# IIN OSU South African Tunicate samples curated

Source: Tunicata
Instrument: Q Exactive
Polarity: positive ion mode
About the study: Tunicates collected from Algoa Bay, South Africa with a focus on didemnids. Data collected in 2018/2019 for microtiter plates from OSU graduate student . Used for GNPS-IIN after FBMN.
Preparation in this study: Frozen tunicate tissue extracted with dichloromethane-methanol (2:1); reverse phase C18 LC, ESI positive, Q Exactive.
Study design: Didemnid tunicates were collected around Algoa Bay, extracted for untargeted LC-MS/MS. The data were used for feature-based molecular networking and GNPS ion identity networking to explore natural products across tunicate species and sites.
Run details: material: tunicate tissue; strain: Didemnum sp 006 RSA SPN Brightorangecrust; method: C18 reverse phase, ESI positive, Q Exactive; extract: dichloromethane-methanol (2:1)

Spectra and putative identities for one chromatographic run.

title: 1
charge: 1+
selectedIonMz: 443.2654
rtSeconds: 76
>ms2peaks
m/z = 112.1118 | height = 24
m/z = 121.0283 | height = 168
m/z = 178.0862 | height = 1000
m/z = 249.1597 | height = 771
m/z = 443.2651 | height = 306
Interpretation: Ion C24H35N4O4+, likely [M+H]+ of C24H34N4O4; structure open. Confidence 1.00.
Peak formulas, by exact mass: 121.0283 C7H5O2+; 178.0862 C10H12NO2+; 249.1597 C14H21N2O2+; 443.2651 precursor
Ranked candidates for C24H34N4O4 [M+H]+: O=C(NCCCNCCCCNCCCNC(=O)c1ccccc1O)c1ccccc1O (0.23); O=C(NCCCNCCCCNCCCNC(=O)c1ccc(O)cc1)c1ccc(O)cc1 (in silico) (0.09); other (0.68)

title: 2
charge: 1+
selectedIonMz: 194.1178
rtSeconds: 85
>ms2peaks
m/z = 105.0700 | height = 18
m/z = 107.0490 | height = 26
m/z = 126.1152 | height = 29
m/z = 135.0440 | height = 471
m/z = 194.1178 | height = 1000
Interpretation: Composition C11H16NO2+; not identified further. Confidence 1.00.
Peak formulas, by exact mass: 107.0490 C7H7O+; 135.0440 C8H7O2+; 194.1178 precursor

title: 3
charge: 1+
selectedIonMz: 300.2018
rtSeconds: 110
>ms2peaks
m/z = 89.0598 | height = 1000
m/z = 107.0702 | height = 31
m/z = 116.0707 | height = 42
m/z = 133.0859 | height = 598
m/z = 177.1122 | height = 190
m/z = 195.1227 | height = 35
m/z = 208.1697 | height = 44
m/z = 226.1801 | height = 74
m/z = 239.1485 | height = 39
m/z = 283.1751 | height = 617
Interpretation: C12H26O7, seen as [M+NH4]+; assigned to Hexaethylene glycol, OCCOCCOCCOCCOCCOCCO. Likely class: Organooxygen compounds. Confidence 0.94.
Peak formulas, by exact mass: 89.0598 C4H9O2+ (piece *CCOCCO); 133.0859 C6H13O3+ (piece *CCOCCOCCO); 283.1751 C12H27O7+
Ranked candidates for C12H26O7 [M+NH4]+: Hexaethylene glycol, OCCOCCOCCOCCOCCOCCO (0.94); other (0.06)

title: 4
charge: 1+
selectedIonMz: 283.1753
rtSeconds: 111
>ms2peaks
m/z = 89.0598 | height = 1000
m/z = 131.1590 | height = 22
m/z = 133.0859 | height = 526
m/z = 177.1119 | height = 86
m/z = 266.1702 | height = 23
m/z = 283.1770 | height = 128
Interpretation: C12H26O7, seen as [M+H]+; assigned to Hexaethylene glycol, OCCOCCOCCOCCOCCOCCO. Likely class: Organooxygen compounds. Confidence 0.94.
Peak formulas, by exact mass: 89.0598 C4H9O2+ (piece *CCOCCO); 133.0859 C6H13O3+ (piece *CCOCCOCCO); 177.1119 C8H17O4+ (piece *CCOCCOCCOCCO); 283.1770 precursor
Ranked candidates for C12H26O7 [M+H]+: Hexaethylene glycol, OCCOCCOCCOCCOCCOCCO (0.94); other (0.06)

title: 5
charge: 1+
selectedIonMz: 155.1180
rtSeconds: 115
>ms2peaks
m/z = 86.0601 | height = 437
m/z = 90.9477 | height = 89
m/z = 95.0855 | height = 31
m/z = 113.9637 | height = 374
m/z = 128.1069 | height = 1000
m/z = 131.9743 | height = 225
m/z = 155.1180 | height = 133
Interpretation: Ion C8H15N2O+, likely [M+H]+ of C8H14N2O; structure open. Confidence 0.90.
Peak formulas, by exact mass: 86.0601 C4H8NO+; 128.1069 C7H14NO+; 155.1180 precursor
Ranked candidates for C8H14N2O [M+H]+: 4-propan-2-ylmorpholine-3-carbonitrile, CC(C)N1CCOCC1C#N (0.14); 2-methyl-2-morpholin-4-ylpropanenitrile, CC(C)(C#N)N1CCOCC1 (0.03); other (0.83)

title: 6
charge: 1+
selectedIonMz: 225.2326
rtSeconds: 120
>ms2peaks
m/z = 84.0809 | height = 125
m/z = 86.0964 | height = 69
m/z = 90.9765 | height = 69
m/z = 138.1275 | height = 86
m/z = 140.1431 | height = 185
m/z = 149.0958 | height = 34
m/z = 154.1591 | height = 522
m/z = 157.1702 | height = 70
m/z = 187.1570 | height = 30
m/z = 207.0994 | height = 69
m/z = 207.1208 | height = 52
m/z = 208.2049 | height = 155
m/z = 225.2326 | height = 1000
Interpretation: Ion C14H29N2+, likely [M+H]+ of C14H28N2; structure open. Confidence 0.94.
Peak formulas, by exact mass: 84.0809 C5H10N+; 86.0964 C5H12N+; 138.1275 C9H16N+; 140.1431 C9H18N+; 154.1591 C10H20N+; 157.1702 C9H21N2+; 208.2049 C14H26N+; 225.2326 precursor

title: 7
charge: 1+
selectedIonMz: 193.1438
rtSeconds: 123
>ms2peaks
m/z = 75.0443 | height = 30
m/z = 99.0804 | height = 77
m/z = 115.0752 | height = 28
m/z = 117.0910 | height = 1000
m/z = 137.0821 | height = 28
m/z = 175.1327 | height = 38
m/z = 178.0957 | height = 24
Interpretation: Composition C9H21O4+; not identified further. Likely class: Organooxygen compounds. Confidence 1.00.
Peak formulas, by exact mass: 99.0804 C6H11O+; 117.0910 C6H13O2+

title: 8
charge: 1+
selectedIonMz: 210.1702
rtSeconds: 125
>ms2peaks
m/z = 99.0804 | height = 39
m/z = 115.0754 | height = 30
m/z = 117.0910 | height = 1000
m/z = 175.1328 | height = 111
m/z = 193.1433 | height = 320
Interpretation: Ion C9H24NO4+, likely [M+NH4]+ of C9H20O4; structure open. Confidence 0.99.
Peak formulas, by exact mass: 117.0910 C6H13O2+; 175.1328 C9H19O3+; 193.1433 C9H21O4+
Ranked candidates for C9H20O4 [M+NH4]+: 1-[2-(2-hydroxypropoxy)propoxy]propan-2-ol, CC(O)COCC(C)OCC(C)O (0.12); 3-[3-(3-hydroxypropoxy)propoxy]propan-1-ol, OCCCOCCCOCCCO (0.08); other (0.80)

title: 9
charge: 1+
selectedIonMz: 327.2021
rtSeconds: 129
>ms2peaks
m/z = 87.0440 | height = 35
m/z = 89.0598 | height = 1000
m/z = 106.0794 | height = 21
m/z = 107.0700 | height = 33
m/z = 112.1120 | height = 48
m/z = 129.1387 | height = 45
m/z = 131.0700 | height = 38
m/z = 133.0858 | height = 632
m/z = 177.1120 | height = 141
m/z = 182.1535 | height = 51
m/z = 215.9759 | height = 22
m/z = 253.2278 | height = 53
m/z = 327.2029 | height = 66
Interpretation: C14H30O8, seen as [M+H]+; assigned to heptaethylene glycol, OCCOCCOCCOCCOCCOCCOCCO. Confidence 0.96.
Peak formulas, by exact mass: 89.0598 C4H9O2+ (piece *CCOCCO); 133.0858 C6H13O3+ (piece *CCOCCOCCO); 177.1120 C8H17O4+ (piece *CCOCCOCCOCCO); 327.2029 precursor
Ranked candidates for C14H30O8 [M+H]+: heptaethylene glycol, OCCOCCOCCOCCOCCOCCOCCO (0.96); other (0.04)

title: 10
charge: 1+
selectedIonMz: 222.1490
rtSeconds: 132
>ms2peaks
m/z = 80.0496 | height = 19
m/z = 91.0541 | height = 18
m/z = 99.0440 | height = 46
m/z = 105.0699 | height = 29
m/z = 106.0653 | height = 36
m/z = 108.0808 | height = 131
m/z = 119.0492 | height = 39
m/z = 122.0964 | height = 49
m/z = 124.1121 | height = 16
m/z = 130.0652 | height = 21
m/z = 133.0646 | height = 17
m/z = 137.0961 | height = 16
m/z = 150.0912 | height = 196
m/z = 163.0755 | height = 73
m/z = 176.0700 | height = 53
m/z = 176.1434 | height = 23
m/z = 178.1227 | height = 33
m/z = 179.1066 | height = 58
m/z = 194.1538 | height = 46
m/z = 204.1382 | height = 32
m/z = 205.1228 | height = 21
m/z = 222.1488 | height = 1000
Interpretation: Composition C13H20NO2+; not identified further. Confidence 0.93.
Peak formulas, by exact mass: 80.0496 C5H6N+; 91.0541 C7H7+; 99.0440 C5H7O2+; 105.0699 C8H9+; 106.0653 C7H8N+; 108.0808 C7H10N+; 119.0492 C8H7O+; 122.0964 C8H12N+; 124.1121 C8H14N+; 133.0646 C9H9O+; 137.0961 C9H13O+; 150.0912 C9H12NO+; 163.0755 C10H11O2+; 176.1434 C12H18N+; 178.1227 C11H16NO+; 179.1066 C11H15O2+; 194.1538 C12H20NO+; 204.1382 C13H18NO+; 205.1228 C13H17O2+; 222.1488 precursor

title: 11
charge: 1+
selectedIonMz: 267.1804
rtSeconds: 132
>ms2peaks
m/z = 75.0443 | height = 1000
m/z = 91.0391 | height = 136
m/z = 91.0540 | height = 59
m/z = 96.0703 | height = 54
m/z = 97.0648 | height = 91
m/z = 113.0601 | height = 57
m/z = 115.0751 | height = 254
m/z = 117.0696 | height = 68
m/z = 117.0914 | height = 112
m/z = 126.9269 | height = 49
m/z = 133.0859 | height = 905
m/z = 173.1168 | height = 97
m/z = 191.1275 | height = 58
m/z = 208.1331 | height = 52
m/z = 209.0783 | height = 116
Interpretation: Ion C12H27O6+, likely [M+H]+ of C12H26O6; structure open. Confidence 0.97.
Peak formulas, by exact mass: 75.0443 C3H7O2+; 91.0391 C3H7O3+; 91.0540 C7H7+; 97.0648 C6H9O+; 113.0601 C6H9O2+; 115.0751 C6H11O2+; 117.0696 C9H9+; 117.0914 C6H13O2+; 133.0859 C6H13O3+; 173.1168 C9H17O3+; 191.1275 C9H19O4+
Ranked candidates for C12H26O6 [M+H]+: 1-[2,3-bis(2-hydroxypropoxy)propoxy]propan-2-ol, CC(O)COCC(COCC(C)O)OCC(C)O (0.17); CC(O)COCC(O)COCC(C)OCC(C)O (in silico) (0.07); 3-[2,3-bis(3-hydroxypropoxy)propoxy]propan-1-ol, OCCCOCC(COCCCO)OCCCO (0.04); 2-[2,3-bis(2-hydroxypropoxy)propoxy]propan-1-ol, CC(O)COCC(COC(C)CO)OCC(C)O (0.04); other (0.68)

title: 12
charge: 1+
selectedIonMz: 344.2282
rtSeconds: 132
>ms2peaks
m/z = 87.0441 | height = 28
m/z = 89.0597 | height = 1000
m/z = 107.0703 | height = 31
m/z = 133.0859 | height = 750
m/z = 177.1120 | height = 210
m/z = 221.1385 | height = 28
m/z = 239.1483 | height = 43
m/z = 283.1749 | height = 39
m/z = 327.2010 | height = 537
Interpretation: C14H30O8, seen as [M+NH4]+; assigned to heptaethylene glycol, OCCOCCOCCOCCOCCOCCOCCO. Confidence 0.96.
Peak formulas, by exact mass: 89.0597 C4H9O2+ (piece *CCOCCO); 133.0859 C6H13O3+ (piece *CCOCCOCCO); 177.1120 C8H17O4+ (piece *CCOCCOCCOCCO); 239.1483 C10H23O6+ (piece *OCCOCCOCCOCCOCCO); 327.2010 C14H31O8+
Ranked candidates for C14H30O8 [M+NH4]+: heptaethylene glycol, OCCOCCOCCOCCOCCOCCOCCO (0.96); other (0.04)

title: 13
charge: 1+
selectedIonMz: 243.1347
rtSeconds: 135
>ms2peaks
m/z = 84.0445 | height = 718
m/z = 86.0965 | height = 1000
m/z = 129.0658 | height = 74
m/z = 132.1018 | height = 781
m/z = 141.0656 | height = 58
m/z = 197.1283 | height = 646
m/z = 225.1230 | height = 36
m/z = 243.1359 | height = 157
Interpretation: Ion C11H19N2O4+, likely [M+H]+ of C11H18N2O4; structure open. Confidence 0.83.
Peak formulas, by exact mass: 84.0445 C4H6NO+; 86.0965 C5H12N+; 129.0658 C5H9N2O2+; 132.1018 C6H14NO2+; 141.0656 C6H9N2O2+; 197.1283 C10H17N2O2+; 243.1359 precursor
Ranked candidates for C11H18N2O4 [M+H]+: 3-(5-butan-2-yl-3,6-dioxopiperazin-2-yl)propanoic acid, CCC(C)C1NC(=O)C(CCC(=O)O)NC1=O (0.07); PyroglutamylIsoleucine, CCC(C)C(NC(=O)C1CCC(=O)N1)C(=O)O (0.06); Pyroglutamylleucine, CC(C)CC(NC(=O)C1CCC(=O)N1)C(=O)O (0.05); other (0.82)

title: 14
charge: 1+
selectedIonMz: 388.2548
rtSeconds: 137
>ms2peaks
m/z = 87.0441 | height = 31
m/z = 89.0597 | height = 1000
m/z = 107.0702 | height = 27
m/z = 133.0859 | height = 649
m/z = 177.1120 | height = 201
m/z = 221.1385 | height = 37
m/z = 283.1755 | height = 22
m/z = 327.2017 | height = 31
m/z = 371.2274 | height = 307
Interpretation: C16H34O9, seen as [M+NH4]+; assigned to Octaethylene glycol, OCCOCCOCCOCCOCCOCCOCCOCCO. Confidence 0.91.
Peak formulas, by exact mass: 89.0597 C4H9O2+ (piece *CCOCCO); 133.0859 C6H13O3+ (piece *CCOCCOCCO); 177.1120 C8H17O4+ (piece *CCOCCOCCOCCO); 371.2274 C16H35O9+
Ranked candidates for C16H34O9 [M+NH4]+: Octaethylene glycol, OCCOCCOCCOCCOCCOCCOCCOCCO (0.91); other (0.09)

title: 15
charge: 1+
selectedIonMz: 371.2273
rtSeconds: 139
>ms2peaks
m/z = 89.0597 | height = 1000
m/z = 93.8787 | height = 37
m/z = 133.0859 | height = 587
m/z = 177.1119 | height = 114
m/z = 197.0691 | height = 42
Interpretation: C16H34O9, seen as [M+H]+; assigned to Octaethylene glycol, OCCOCCOCCOCCOCCOCCOCCOCCO. Confidence 0.92.
Peak formulas, by exact mass: 89.0597 C4H9O2+ (piece *CCOCCO); 133.0859 C6H13O3+ (piece *CCOCCOCCO); 177.1119 C8H17O4+ (piece *CCOCCOCCOCCO)
Ranked candidates for C16H34O9 [M+H]+: Octaethylene glycol, OCCOCCOCCOCCOCCOCCOCCOCCO (0.92); other (0.08)

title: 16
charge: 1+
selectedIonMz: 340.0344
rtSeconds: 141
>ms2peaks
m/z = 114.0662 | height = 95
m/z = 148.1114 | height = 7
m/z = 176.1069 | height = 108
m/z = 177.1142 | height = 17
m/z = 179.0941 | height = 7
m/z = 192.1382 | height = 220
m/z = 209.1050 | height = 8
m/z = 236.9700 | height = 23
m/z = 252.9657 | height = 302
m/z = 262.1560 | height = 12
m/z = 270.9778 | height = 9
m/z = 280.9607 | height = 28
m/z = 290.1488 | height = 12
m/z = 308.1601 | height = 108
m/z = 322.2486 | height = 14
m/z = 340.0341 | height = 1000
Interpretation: No confident match or formula.

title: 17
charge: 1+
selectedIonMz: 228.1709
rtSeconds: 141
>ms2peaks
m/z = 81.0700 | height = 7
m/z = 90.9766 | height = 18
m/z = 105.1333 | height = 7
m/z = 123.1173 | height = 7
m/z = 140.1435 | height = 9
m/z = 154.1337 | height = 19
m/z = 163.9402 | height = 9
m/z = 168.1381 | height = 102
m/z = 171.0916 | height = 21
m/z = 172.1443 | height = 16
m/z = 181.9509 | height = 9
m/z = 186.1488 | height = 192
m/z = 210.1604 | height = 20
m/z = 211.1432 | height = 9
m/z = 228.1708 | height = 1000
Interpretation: Ion C11H22N3O2+, likely [M+H]+ of C11H21N3O2; structure open. Confidence 0.82.
Peak formulas, by exact mass: 140.1435 C9H18N+; 154.1337 C8H16N3+; 168.1381 C10H18NO+; 172.1443 C8H18N3O+; 186.1488 C10H20NO2+; 210.1604 C11H20N3O+; 211.1432 C11H19N2O2+; 228.1708 precursor

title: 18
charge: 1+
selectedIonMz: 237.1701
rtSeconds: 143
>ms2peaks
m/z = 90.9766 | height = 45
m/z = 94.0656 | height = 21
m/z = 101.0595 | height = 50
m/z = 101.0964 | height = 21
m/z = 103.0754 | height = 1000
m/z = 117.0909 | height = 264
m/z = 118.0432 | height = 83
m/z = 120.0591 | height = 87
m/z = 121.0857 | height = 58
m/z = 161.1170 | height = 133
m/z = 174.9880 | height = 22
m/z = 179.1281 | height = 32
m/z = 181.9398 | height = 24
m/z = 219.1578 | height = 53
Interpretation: Ion C11H25O5+, likely [M+H]+ of C11H24O5; structure open. Likely class: Organooxygen compounds. Confidence 0.97.
Peak formulas, by exact mass: 101.0595 C5H9O2+; 103.0754 C5H11O2+; 117.0909 C6H13O2+; 121.0857 C5H13O3+; 161.1170 C8H17O3+
Ranked candidates for C11H24O5 [M+H]+: CC(O)COC(C)COC(C)COCCO (0.29); CC(CO)OCC(C)OCC(C)OCCO (in silico) (0.06); other (0.65)

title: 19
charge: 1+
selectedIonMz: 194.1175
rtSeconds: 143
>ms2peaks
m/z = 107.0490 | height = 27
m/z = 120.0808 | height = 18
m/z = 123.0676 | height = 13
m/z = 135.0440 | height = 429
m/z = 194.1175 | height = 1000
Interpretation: Composition C11H16NO2+; not identified further. Confidence 0.99.
Peak formulas, by exact mass: 107.0490 C7H7O+; 120.0808 C8H10N+; 135.0440 C8H7O2+; 194.1175 precursor

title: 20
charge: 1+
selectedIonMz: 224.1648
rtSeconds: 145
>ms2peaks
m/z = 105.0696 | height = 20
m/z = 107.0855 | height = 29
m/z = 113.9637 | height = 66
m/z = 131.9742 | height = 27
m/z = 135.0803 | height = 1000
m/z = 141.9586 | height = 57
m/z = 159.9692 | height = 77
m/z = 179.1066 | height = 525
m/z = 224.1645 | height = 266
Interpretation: Composition C13H22NO2+; not identified further. Confidence 0.99.
Peak formulas, by exact mass: 135.0803 C9H11O+; 179.1066 C11H15O2+; 224.1645 precursor

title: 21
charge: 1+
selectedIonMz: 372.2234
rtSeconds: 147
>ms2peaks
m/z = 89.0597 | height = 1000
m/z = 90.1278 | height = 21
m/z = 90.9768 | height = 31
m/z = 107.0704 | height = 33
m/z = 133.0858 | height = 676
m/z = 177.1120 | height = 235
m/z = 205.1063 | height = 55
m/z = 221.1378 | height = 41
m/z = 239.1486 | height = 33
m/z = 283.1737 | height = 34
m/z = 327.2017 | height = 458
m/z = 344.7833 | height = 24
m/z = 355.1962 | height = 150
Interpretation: Ion C15H34NO9+, likely [M+NH4]+ of C15H30O9; structure open. Confidence 0.95.
Peak formulas, by exact mass: 89.0597 C4H9O2+; 133.0858 C6H13O3+; 177.1120 C8H17O4+; 221.1378 C10H21O5+; 327.2017 C14H31O8+; 355.1962 C15H31O9+
Ranked candidates for C15H30O9 [M+NH4]+: O=COCCOCCOCCOCCOCCOCCOCCO (in silico) (0.22); O=C(O)CCOCCOCCOCCOCCOCCOCCO (0.05); other (0.73)

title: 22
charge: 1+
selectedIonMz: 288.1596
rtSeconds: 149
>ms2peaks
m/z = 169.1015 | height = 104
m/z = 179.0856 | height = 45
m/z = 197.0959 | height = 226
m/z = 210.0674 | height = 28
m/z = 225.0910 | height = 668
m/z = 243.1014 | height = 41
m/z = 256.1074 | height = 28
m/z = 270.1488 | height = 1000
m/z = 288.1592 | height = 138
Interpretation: Ion formula probably C17H22NO3+. Confidence 0.80.
Peak formulas, by exact mass: 169.1015 C13H13+; 179.0856 C14H11+; 197.0959 C14H13O+; 225.0910 C15H13O2+; 243.1014 C15H15O3+; 270.1488 C17H20NO2+; 288.1592 precursor
Ranked candidates for C17H21NO3 [M+H]+: galanthamine, COc1ccc2c3c1OC1CC(O)C=CC31CCN(C)C2 (0.12); other (0.88)

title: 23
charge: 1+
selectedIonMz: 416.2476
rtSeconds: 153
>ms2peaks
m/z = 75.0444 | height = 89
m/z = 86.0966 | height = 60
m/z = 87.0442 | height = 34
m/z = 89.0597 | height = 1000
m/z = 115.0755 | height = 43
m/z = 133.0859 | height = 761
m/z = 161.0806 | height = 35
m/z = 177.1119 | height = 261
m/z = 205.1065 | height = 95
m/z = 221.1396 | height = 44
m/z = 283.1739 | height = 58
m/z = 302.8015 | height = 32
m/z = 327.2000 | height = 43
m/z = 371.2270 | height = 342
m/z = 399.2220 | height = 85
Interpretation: Ion C17H38NO10+, likely [M+NH4]+ of C17H34O10; structure open. Confidence 0.93.
Peak formulas, by exact mass: 75.0444 C3H7O2+; 89.0597 C4H9O2+; 115.0755 C6H11O2+; 133.0859 C6H13O3+; 177.1119 C8H17O4+; 205.1065 C9H17O5+; 221.1396 C10H21O5+; 283.1739 C12H27O7+; 327.2000 C14H31O8+; 371.2270 C16H35O9+; 399.2220 C17H35O10+
Ranked candidates for C17H34O10 [M+NH4]+: O=COCCOCCOCCOCCOCCOCCOCCOCCO (in silico) (0.20); other (0.80)

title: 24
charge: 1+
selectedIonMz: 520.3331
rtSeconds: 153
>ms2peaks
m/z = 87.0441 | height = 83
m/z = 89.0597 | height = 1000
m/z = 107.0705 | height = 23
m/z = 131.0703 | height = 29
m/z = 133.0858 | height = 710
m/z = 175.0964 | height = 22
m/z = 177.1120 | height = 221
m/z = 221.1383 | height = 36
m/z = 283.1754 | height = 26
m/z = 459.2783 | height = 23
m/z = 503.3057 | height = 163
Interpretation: Neutral formula C22H46O12 ([M+NH4]+); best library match undecaethylene glycol, SMILES OCCOCCOCCOCCOCCOCCOCCOCCOCCOCCOCCO. Regioisomers cannot be ruled out by MS2.
Peak formulas, by exact mass: 87.0441 C4H7O2+; 89.0597 C4H9O2+ (piece *CCOCCO); 131.0703 C6H11O3+; 133.0858 C6H13O3+ (piece *CCOCCOCCO); 175.0964 C8H15O4+; 177.1120 C8H17O4+ (piece *CCOCCOCCOCCO); 221.1383 C10H21O5+ (piece *CCOCCOCCOCCOCCO); 503.3057 C22H47O12+

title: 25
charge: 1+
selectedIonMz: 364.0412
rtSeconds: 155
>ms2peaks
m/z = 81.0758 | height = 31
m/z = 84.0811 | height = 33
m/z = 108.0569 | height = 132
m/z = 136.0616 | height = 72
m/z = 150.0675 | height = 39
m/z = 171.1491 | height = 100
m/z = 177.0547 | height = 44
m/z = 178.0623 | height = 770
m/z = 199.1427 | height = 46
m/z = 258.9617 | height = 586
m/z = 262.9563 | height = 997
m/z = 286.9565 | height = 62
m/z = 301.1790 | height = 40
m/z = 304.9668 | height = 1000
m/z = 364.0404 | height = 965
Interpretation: No confident match or formula.
